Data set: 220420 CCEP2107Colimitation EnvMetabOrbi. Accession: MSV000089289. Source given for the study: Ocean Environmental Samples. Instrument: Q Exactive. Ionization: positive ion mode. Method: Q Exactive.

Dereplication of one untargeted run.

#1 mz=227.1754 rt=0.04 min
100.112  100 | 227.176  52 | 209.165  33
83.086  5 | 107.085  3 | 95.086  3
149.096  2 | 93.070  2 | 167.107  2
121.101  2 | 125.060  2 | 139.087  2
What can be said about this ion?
The ion is C12H23N2O2+. Estimated probability 1.00.
Annotated peaks: 227.176 = precursor; 209.165 = C12H21N2O+ (loss of H2O); 100.112 = C6H14N+ (loss of C6H9NO2); 83.086 = C6H11+ (loss of C6H12N2O2)

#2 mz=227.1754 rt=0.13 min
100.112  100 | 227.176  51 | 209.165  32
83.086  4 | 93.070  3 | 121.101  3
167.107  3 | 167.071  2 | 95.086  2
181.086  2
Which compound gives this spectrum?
The ion is C12H23N2O2+. Estimated probability 1.00.
Annotated peaks: 227.176 = precursor; 209.165 = C12H21N2O+ (loss of H2O); 100.112 = C6H14N+ (loss of C6H9NO2); 83.086 = C6H11+ (loss of C6H12N2O2)

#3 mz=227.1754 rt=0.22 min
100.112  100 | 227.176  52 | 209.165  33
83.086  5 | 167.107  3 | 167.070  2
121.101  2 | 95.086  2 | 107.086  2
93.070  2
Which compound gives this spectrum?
The ion is C12H23N2O2+. Estimated probability 1.00.
Annotated peaks: 227.176 = precursor; 209.165 = C12H21N2O+ (loss of H2O); 100.112 = C6H14N+ (loss of C6H9NO2); 83.086 = C6H11+ (loss of C6H12N2O2)

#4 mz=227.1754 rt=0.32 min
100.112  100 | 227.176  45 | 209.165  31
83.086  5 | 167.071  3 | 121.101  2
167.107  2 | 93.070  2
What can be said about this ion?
The ion is C12H23N2O2+. Estimated probability 1.00.
Annotated peaks: 227.176 = precursor; 209.165 = C12H21N2O+ (loss of H2O); 100.112 = C6H14N+ (loss of C6H9NO2); 83.086 = C6H11+ (loss of C6H12N2O2)

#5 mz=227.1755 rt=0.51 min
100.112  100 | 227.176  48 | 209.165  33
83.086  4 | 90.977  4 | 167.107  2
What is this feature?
The ion is C12H23N2O2+. Estimated probability 1.00.
Annotated peaks: 227.176 = precursor; 209.165 = C12H21N2O+ (loss of H2O); 100.112 = C6H14N+ (loss of C6H9NO2); 83.086 = C6H11+ (loss of C6H12N2O2)

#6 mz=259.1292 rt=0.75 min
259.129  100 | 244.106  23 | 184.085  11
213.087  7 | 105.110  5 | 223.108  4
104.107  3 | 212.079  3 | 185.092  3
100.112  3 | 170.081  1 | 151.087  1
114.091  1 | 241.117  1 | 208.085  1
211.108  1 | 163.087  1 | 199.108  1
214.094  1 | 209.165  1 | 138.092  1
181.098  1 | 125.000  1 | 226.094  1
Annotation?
C11H19N2O5+; most likely C11H18N2O5 as [M+H]+. No structure assigned. Estimated probability 0.98.
Chance of each structure for C11H18N2O5 [M+H]+: aplysiapalythine C, CN=C1CC(O)(CO)CC(NCC(=O)O)=C1OC: 0.29; COC1=C(NC=C(O)CO)CC(O)(CO)CC1=N (in silico): 0.06; something else: 0.65
Annotated peaks: 259.129 = precursor; 244.106 = C10H16N2O5+•; 223.108 = C11H15N2O3+ (loss of 2 H2O); 213.087 = C9H13N2O4+ (loss of C2H6O); 212.079 = C9H12N2O4+•; 211.108 = C10H15N2O3+ (loss of CH4O2); 199.108 = C9H15N2O3+ (loss of C2H4O2); 185.092 = C8H13N2O3+ (loss of C3H6O2); 184.085 = C8H12N2O3+•; 170.081 = C8H12NO3+ (loss of C3H7NO2); 163.087 = C9H11N2O+ (loss of C2H8O4); 151.087 = C8H11N2O+ (loss of C3H8O4); 114.091 = C6H12NO+ (loss of C5H7NO4); 104.107 = C5H14NO+ (loss of C6H5NO4); 100.112 = C6H14N+ (loss of C5H5NO5)

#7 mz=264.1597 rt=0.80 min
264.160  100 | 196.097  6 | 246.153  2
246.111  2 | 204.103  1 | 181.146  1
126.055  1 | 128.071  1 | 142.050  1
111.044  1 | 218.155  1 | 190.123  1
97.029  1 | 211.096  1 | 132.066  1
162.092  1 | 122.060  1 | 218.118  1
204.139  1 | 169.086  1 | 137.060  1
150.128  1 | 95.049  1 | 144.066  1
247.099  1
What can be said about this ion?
The ion is C15H22NO3+. Estimated probability 0.98.
Annotated peaks: 264.160 = precursor; 218.155 = C14H20NO+ (loss of CH2O2); 218.118 = C13H16NO2+ (loss of C2H6O); 204.139 = C13H18NO+ (loss of C2H4O2); 196.097 = C10H14NO3+ (loss of C5H8); 190.123 = C12H16NO+ (loss of C3H6O2); 169.086 = C9H13O3+ (loss of C6H9N); 162.092 = C10H12NO+ (loss of C5H10O2); 150.128 = C10H16N+ (loss of C5H6O3); 144.066 = C6H10NO3+ (loss of C9H12); 142.050 = C6H8NO3+ (loss of C9H14); 137.060 = C8H9O2+ (loss of C7H13NO); 132.066 = C5H10NO3+ (loss of C10H12); 128.071 = C6H10NO2+ (loss of C9H12O); 126.055 = C6H8NO2+ (loss of C9H14O); 122.060 = C7H8NO+ (loss of C8H14O2); 111.044 = C6H7O2+ (loss of C9H15NO); 97.029 = C5H5O2+ (loss of C10H17NO); 95.049 = C6H7O+ (loss of C9H15NO2)

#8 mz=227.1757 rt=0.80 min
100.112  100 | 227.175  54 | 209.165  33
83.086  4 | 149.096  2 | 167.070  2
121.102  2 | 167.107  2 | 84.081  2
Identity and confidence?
The ion is C12H23N2O2+. Estimated probability 1.00.
Annotated peaks: 227.175 = precursor; 209.165 = C12H21N2O+ (loss of H2O); 100.112 = C6H14N+ (loss of C6H9NO2); 83.086 = C6H11+ (loss of C6H12N2O2)

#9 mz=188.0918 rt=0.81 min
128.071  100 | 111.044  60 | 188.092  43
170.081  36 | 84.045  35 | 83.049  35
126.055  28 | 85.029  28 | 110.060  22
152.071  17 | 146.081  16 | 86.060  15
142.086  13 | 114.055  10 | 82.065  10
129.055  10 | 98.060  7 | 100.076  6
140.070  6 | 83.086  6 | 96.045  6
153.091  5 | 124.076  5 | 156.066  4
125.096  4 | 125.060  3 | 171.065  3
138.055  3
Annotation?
The ion is C8H14NO4+. Likely class: Organooxygen compounds. Estimated probability 1.00.
Annotated peaks: 188.092 = precursor; 170.081 = C8H12NO3+ (loss of H2O); 156.066 = C7H10NO3+ (loss of CH4O); 152.071 = C8H10NO2+ (loss of 2 H2O); 146.081 = C6H12NO3+ (loss of C2H2O); 142.086 = C7H12NO2+ (loss of CH2O2); 140.070 = C7H10NO2+ (loss of CH4O2); 129.055 = C6H9O3+ (loss of C2H5NO); 128.071 = C6H10NO2+ (loss of C2H4O2); 126.055 = C6H8NO2+ (loss of C2H6O2); 124.076 = C7H10NO+ (loss of CH2O2 + H2O); 114.055 = C5H8NO2+ (loss of C3H6O2); 111.044 = C6H7O2+ (loss of C2H7NO2); 110.060 = C6H8NO+ (loss of C2H6O3); 100.076 = C5H10NO+ (loss of C3H4O3); 98.060 = C5H8NO+ (loss of C3H6O3); 96.045 = C5H6NO+ (loss of C3H8O3); 86.060 = C4H8NO+ (loss of C4H6O3); 85.029 = C4H5O2+ (loss of C4H9NO2); 84.045 = C4H6NO+ (loss of C4H8O3); 83.086 = C6H11+ (loss of C2H3NO4); 83.049 = C5H7O+ (loss of C3H7NO3); 82.065 = C5H8N+ (loss of C3H6O4)

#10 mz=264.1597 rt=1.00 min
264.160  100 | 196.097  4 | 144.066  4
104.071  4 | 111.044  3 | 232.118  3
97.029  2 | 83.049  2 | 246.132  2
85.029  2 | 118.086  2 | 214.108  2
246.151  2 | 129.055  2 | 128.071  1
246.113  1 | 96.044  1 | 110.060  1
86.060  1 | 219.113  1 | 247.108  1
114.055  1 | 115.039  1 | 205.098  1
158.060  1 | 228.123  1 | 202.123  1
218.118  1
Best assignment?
Ion formula probably C15H22NO3+. Estimated probability 0.84.
Annotated peaks: 264.160 = precursor; 218.118 = C13H16NO2+ (loss of C2H6O); 202.123 = C13H16NO+ (loss of C2H6O2); 196.097 = C10H14NO3+ (loss of C5H8); 144.066 = C6H10NO3+ (loss of C9H12); 129.055 = C6H9O3+ (loss of C9H13N); 128.071 = C6H10NO2+ (loss of C9H12O); 118.086 = C5H12NO2+ (loss of C10H10O); 115.039 = C5H7O3+ (loss of C10H15N); 114.055 = C5H8NO2+ (loss of C10H14O); 111.044 = C6H7O2+ (loss of C9H15NO); 110.060 = C6H8NO+ (loss of C9H14O2); 104.071 = C4H10NO2+ (loss of C11H12O); 97.029 = C5H5O2+ (loss of C10H17NO); 96.044 = C5H6NO+ (loss of C10H16O2); 86.060 = C4H8NO+ (loss of C11H14O2); 85.029 = C4H5O2+ (loss of C11H17NO); 83.049 = C5H7O+ (loss of C10H15NO2)

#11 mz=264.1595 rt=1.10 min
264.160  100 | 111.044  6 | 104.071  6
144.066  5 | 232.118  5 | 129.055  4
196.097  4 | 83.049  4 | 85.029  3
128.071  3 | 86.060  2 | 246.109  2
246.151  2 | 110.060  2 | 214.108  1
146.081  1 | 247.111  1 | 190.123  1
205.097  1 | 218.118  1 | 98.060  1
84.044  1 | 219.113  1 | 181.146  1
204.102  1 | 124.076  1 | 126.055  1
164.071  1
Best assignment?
The ion is C15H22NO3+. Estimated probability 1.00.
Annotated peaks: 264.160 = precursor; 218.118 = C13H16NO2+ (loss of C2H6O); 204.102 = C12H14NO2+ (loss of C3H8O); 196.097 = C10H14NO3+ (loss of C5H8); 190.123 = C12H16NO+ (loss of C3H6O2); 164.071 = C9H10NO2+ (loss of C6H12O); 146.081 = C6H12NO3+ (loss of C9H10); 144.066 = C6H10NO3+ (loss of C9H12); 129.055 = C6H9O3+ (loss of C9H13N); 128.071 = C6H10NO2+ (loss of C9H12O); 126.055 = C6H8NO2+ (loss of C9H14O); 124.076 = C7H10NO+ (loss of C8H12O2); 111.044 = C6H7O2+ (loss of C9H15NO); 110.060 = C6H8NO+ (loss of C9H14O2); 104.071 = C4H10NO2+ (loss of C11H12O); 98.060 = C5H8NO+ (loss of C10H14O2); 86.060 = C4H8NO+ (loss of C11H14O2); 85.029 = C4H5O2+ (loss of C11H17NO); 84.044 = C4H6NO+ (loss of C11H16O2); 83.049 = C5H7O+ (loss of C10H15NO2)

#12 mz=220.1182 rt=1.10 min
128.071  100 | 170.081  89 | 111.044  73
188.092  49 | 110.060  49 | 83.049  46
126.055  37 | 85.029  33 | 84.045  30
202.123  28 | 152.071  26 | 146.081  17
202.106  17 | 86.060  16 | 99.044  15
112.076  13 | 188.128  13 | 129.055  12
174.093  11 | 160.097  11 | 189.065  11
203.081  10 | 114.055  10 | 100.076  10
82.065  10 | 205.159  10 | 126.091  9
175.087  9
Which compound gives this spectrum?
C9H18NO5+; most likely C9H17NO5 as [M+H]+. No structure assigned. Likely class: Organooxygen compounds. Estimated probability 0.98.
Annotated peaks: 188.092 = C8H14NO4+ (loss of CH4O); 170.081 = C8H12NO3+ (loss of CH6O2); 160.097 = C7H14NO3+ (loss of C2H4O2); 152.071 = C8H10NO2+ (loss of CH8O3); 146.081 = C6H12NO3+ (loss of C3H6O2); 129.055 = C6H9O3+ (loss of C3H9NO2); 128.071 = C6H10NO2+ (loss of C3H8O3); 126.091 = C7H12NO+ (loss of C2H6O4); 126.055 = C6H8NO2+ (loss of C3H10O3); 114.055 = C5H8NO2+ (loss of C4H10O3); 112.076 = C6H10NO+ (loss of C3H8O4); 111.044 = C6H7O2+ (loss of C3H11NO3); 110.060 = C6H8NO+ (loss of C3H10O4); 100.076 = C5H10NO+ (loss of C4H8O4); 99.044 = C5H7O2+ (loss of C4H11NO3); 86.060 = C4H8NO+ (loss of C5H10O4); 85.029 = C4H5O2+ (loss of C5H13NO3); 84.045 = C4H6NO+ (loss of C5H12O4); 83.049 = C5H7O+ (loss of C4H11NO4); 82.065 = C5H8N+ (loss of C4H10O5)

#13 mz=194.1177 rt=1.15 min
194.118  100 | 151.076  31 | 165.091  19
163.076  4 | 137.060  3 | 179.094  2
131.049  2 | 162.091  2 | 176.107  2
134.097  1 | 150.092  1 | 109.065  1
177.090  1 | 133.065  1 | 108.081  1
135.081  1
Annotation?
The ion is C11H16NO2+. Likely class: Tetrahydroisoquinolines. Estimated probability 1.00.
Annotated peaks: 194.118 = precursor; 176.107 = C11H14NO+ (loss of H2O); 165.091 = C10H13O2+ (loss of CH3N); 163.076 = C10H11O2+ (loss of CH5N); 162.091 = C10H12NO+ (loss of CH4O); 151.076 = C9H11O2+ (loss of C2H5N); 150.092 = C9H12NO+ (loss of C2H4O); 137.060 = C8H9O2+ (loss of C3H7N); 134.097 = C9H12N+ (loss of C2H4O2); 131.049 = C9H7O+ (loss of C2H9NO)

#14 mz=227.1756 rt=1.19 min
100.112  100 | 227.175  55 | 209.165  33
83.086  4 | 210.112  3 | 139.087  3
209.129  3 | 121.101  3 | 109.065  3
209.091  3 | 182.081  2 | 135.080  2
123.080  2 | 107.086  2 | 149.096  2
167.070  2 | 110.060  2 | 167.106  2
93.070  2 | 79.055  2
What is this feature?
The ion is C12H23N2O2+. Estimated probability 1.00.
Annotated peaks: 227.175 = precursor; 209.165 = C12H21N2O+ (loss of H2O); 100.112 = C6H14N+ (loss of C6H9NO2); 83.086 = C6H11+ (loss of C6H12N2O2)

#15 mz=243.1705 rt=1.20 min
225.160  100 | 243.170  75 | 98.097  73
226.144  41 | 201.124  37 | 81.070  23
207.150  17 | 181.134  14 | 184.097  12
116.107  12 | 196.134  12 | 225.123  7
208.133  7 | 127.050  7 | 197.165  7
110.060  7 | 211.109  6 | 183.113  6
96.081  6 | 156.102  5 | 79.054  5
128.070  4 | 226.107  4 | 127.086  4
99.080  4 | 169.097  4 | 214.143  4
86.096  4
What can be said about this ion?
The ion is C12H23N2O3+. Estimated probability 0.99.
Annotated peaks: 243.170 = precursor; 226.144 = C12H20NO3+ (loss of NH3); 225.160 = C12H21N2O2+ (loss of H2O); 208.133 = C12H18NO2+ (loss of H2O + NH3); 207.150 = C12H19N2O+ (loss of 2 H2O); 201.124 = C9H17N2O3+ (loss of C3H6); 197.165 = C11H21N2O+ (loss of CH2O2); 196.134 = C11H18NO2+ (loss of CH5NO); 184.097 = C9H14NO3+ (loss of C3H9N); 183.113 = C9H15N2O2+ (loss of C3H8O); 181.134 = C10H17N2O+ (loss of C2H6O2); 169.097 = C8H13N2O2+ (loss of C4H10O); 156.102 = C8H14NO2+ (loss of C4H9NO); 128.070 = C6H10NO2+ (loss of C6H13NO); 127.086 = C6H11N2O+ (loss of C6H12O2); 127.050 = C5H7N2O2+ (loss of C7H16O); 116.107 = C6H14NO+ (loss of C6H9NO2); 110.060 = C6H8NO+ (loss of C6H15NO2); 99.080 = C6H11O+ (loss of C6H12N2O2); 98.097 = C6H12N+ (loss of C6H11NO3); 96.081 = C6H10N+ (loss of C6H13NO3); 81.070 = C6H9+ (loss of C6H14N2O3); 79.054 = C6H7+ (loss of C6H16N2O3)

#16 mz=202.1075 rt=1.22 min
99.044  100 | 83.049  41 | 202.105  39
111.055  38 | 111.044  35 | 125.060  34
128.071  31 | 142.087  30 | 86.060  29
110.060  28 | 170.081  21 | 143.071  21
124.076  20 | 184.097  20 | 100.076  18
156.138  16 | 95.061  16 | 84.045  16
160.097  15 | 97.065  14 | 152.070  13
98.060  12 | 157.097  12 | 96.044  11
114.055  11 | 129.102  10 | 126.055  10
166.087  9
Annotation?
The ion is C9H16NO4+. Estimated probability 1.00.
Annotated peaks: 202.105 = precursor; 184.097 = C9H14NO3+ (loss of H2O); 170.081 = C8H12NO3+ (loss of CH4O); 166.087 = C9H12NO2+ (loss of 2 H2O); 160.097 = C7H14NO3+ (loss of C2H2O); 152.070 = C8H10NO2+ (loss of CH6O2); 143.071 = C7H11O3+ (loss of C2H5NO); 142.087 = C7H12NO2+ (loss of C2H4O2); 128.071 = C6H10NO2+ (loss of C3H6O2); 126.055 = C6H8NO2+ (loss of C3H8O2); 125.060 = C7H9O2+ (loss of C2H7NO2); 124.076 = C7H10NO+ (loss of C2H6O3); 114.055 = C5H8NO2+ (loss of C4H8O2); 111.044 = C6H7O2+ (loss of C3H9NO2); 110.060 = C6H8NO+ (loss of C3H8O3); 100.076 = C5H10NO+ (loss of C4H6O3); 99.044 = C5H7O2+ (loss of C4H9NO2); 98.060 = C5H8NO+ (loss of C4H8O3); 97.065 = C6H9O+ (loss of C3H7NO3); 96.044 = C5H6NO+ (loss of C4H10O3); 86.060 = C4H8NO+ (loss of C5H8O3); 84.045 = C4H6NO+ (loss of C5H10O3); 83.049 = C5H7O+ (loss of C4H9NO3)

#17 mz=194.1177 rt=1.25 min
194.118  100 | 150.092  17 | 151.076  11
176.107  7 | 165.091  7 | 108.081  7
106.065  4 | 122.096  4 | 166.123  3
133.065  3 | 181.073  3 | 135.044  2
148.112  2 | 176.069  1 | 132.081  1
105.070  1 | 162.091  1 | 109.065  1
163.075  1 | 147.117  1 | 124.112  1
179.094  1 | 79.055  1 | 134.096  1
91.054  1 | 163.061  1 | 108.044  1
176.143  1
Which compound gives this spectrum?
The ion is C11H16NO2+. Estimated probability 0.99.
Annotated peaks: 194.118 = precursor; 176.107 = C11H14NO+ (loss of H2O); 166.123 = C10H16NO+ (loss of CO); 165.091 = C10H13O2+ (loss of CH3N); 163.075 = C10H11O2+ (loss of CH5N); 162.091 = C10H12NO+ (loss of CH4O); 151.076 = C9H11O2+ (loss of C2H5N); 150.092 = C9H12NO+ (loss of C2H4O); 148.112 = C10H14N+ (loss of CH2O2); 135.044 = C8H7O2+ (loss of C3H9N); 134.096 = C9H12N+ (loss of C2H4O2); 133.065 = C9H9O+ (loss of C2H7NO); 132.081 = C9H10N+ (loss of C2H6O2); 124.112 = C8H14N+ (loss of C3H2O2); 122.096 = C8H12N+ (loss of C3H4O2); 109.065 = C7H9O+ (loss of C4H7NO); 108.081 = C7H10N+ (loss of C4H6O2); 108.044 = C6H6NO+ (loss of C5H10O); 106.065 = C7H8N+ (loss of C4H8O2); 105.070 = C8H9+ (loss of C3H7NO2); 91.054 = C7H7+ (loss of C4H9NO2); 79.055 = C6H7+ (loss of C5H9NO2)

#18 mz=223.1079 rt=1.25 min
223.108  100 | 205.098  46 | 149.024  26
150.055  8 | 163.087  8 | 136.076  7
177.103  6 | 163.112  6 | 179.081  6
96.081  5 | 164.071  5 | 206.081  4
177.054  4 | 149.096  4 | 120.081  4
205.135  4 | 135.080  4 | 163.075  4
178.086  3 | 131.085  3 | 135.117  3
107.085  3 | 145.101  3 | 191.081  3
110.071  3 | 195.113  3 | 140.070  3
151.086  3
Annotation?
The ion is C11H15N2O3+. Estimated probability 1.00.
Annotated peaks: 223.108 = precursor; 206.081 = C11H12NO3+ (loss of NH3); 205.098 = C11H13N2O2+ (loss of H2O); 195.113 = C10H15N2O2+ (loss of CO); 191.081 = C10H11N2O2+ (loss of CH4O); 179.081 = C9H11N2O2+ (loss of C2H4O); 178.086 = C10H12NO2+ (loss of CH3NO); 164.071 = C9H10NO2+ (loss of C2H5NO); 163.087 = C9H11N2O+ (loss of C2H4O2); 163.075 = C10H11O2+ (loss of CH4N2O); 151.086 = C8H11N2O+ (loss of C3H4O2); 150.055 = C8H8NO2+ (loss of C3H7NO); 149.096 = C10H13O+ (loss of CH2N2O2); 149.024 = C8H5O3+ (loss of C3H10N2); 140.070 = C7H10NO2+ (loss of C4H5NO); 136.076 = C8H10NO+ (loss of C3H5NO2); 135.117 = C10H15+ (loss of CN2O3); 135.080 = C9H11O+ (loss of C2H4N2O2); 131.085 = C10H11+ (loss of CH4N2O3); 120.081 = C8H10N+ (loss of C3H5NO3); 107.085 = C8H11+ (loss of C3H4N2O3); 96.081 = C6H10N+ (loss of C5H5NO3)

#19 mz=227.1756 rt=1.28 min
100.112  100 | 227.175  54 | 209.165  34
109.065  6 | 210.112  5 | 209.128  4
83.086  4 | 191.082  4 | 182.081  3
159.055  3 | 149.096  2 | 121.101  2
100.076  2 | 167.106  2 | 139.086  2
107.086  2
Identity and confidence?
The ion is C12H23N2O2+. Estimated probability 1.00.
Annotated peaks: 227.175 = precursor; 209.165 = C12H21N2O+ (loss of H2O); 109.065 = C7H9O+ (loss of C5H14N2O); 100.112 = C6H14N+ (loss of C6H9NO2); 83.086 = C6H11+ (loss of C6H12N2O2)

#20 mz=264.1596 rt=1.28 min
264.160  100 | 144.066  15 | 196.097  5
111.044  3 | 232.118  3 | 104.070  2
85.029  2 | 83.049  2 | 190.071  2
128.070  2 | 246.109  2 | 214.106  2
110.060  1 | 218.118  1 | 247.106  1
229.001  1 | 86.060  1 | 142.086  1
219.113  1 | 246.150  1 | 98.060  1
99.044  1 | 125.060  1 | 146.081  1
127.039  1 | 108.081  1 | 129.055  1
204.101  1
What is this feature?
The ion is C15H22NO3+. Estimated probability 0.95.
Annotated peaks: 264.160 = precursor; 246.150 = C15H20NO2+ (loss of H2O); 218.118 = C13H16NO2+ (loss of C2H6O); 204.101 = C12H14NO2+ (loss of C3H8O); 196.097 = C10H14NO3+ (loss of C5H8); 146.081 = C6H12NO3+ (loss of C9H10); 144.066 = C6H10NO3+ (loss of C9H12); 142.086 = C7H12NO2+ (loss of C8H10O); 129.055 = C6H9O3+ (loss of C9H13N); 128.070 = C6H10NO2+ (loss of C9H12O); 127.039 = C6H7O3+ (loss of C9H15N); 125.060 = C7H9O2+ (loss of C8H13NO); 111.044 = C6H7O2+ (loss of C9H15NO); 110.060 = C6H8NO+ (loss of C9H14O2); 108.081 = C7H10N+ (loss of C8H12O3); 104.070 = C4H10NO2+ (loss of C11H12O); 99.044 = C5H7O2+ (loss of C10H15NO); 98.060 = C5H8NO+ (loss of C10H14O2); 86.060 = C4H8NO+ (loss of C11H14O2); 85.029 = C4H5O2+ (loss of C11H17NO); 83.049 = C5H7O+ (loss of C10H15NO2)

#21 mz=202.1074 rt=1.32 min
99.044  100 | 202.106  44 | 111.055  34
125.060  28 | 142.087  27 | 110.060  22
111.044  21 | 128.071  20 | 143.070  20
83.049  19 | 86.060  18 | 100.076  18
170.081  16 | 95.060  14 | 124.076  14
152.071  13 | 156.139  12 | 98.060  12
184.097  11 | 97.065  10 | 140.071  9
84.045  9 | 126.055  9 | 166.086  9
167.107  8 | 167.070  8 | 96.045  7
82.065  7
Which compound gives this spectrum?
The ion is C9H16NO4+. Estimated probability 1.00.
Annotated peaks: 202.106 = precursor; 184.097 = C9H14NO3+ (loss of H2O); 170.081 = C8H12NO3+ (loss of CH4O); 167.070 = C9H11O3+ (loss of H2O + NH3); 166.086 = C9H12NO2+ (loss of 2 H2O); 152.071 = C8H10NO2+ (loss of CH6O2); 143.070 = C7H11O3+ (loss of C2H5NO); 142.087 = C7H12NO2+ (loss of C2H4O2); 140.071 = C7H10NO2+ (loss of C2H6O2); 128.071 = C6H10NO2+ (loss of C3H6O2); 126.055 = C6H8NO2+ (loss of C3H8O2); 125.060 = C7H9O2+ (loss of C2H7NO2); 124.076 = C7H10NO+ (loss of C2H6O3); 111.044 = C6H7O2+ (loss of C3H9NO2); 110.060 = C6H8NO+ (loss of C3H8O3); 100.076 = C5H10NO+ (loss of C4H6O3); 99.044 = C5H7O2+ (loss of C4H9NO2); 98.060 = C5H8NO+ (loss of C4H8O3); 97.065 = C6H9O+ (loss of C3H7NO3); 96.045 = C5H6NO+ (loss of C4H10O3); 86.060 = C4H8NO+ (loss of C5H8O3); 84.045 = C4H6NO+ (loss of C5H10O3); 83.049 = C5H7O+ (loss of C4H9NO3); 82.065 = C5H8N+ (loss of C4H8O4)

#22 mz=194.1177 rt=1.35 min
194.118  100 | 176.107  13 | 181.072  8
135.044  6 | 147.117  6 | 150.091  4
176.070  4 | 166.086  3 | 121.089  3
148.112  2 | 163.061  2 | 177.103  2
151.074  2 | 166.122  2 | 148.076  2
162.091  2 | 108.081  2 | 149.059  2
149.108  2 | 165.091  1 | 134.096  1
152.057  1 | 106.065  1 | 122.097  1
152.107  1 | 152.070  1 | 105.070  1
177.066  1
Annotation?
The ion is C11H16NO2+. Estimated probability 0.97.
Annotated peaks: 194.118 = precursor; 176.107 = C11H14NO+ (loss of H2O); 166.122 = C10H16NO+ (loss of CO); 166.086 = C9H12NO2+ (loss of C2H4); 165.091 = C10H13O2+ (loss of CH3N); 162.091 = C10H12NO+ (loss of CH4O); 152.107 = C9H14NO+ (loss of C2H2O); 152.070 = C8H10NO2+ (loss of C3H6); 150.091 = C9H12NO+ (loss of C2H4O); 149.059 = C9H9O2+ (loss of C2H7N); 148.112 = C10H14N+ (loss of CH2O2); 148.076 = C9H10NO+ (loss of C2H6O); 135.044 = C8H7O2+ (loss of C3H9N); 134.096 = C9H12N+ (loss of C2H4O2); 122.097 = C8H12N+ (loss of C3H4O2); 108.081 = C7H10N+ (loss of C4H6O2); 106.065 = C7H8N+ (loss of C4H8O2); 105.070 = C8H9+ (loss of C3H7NO2)
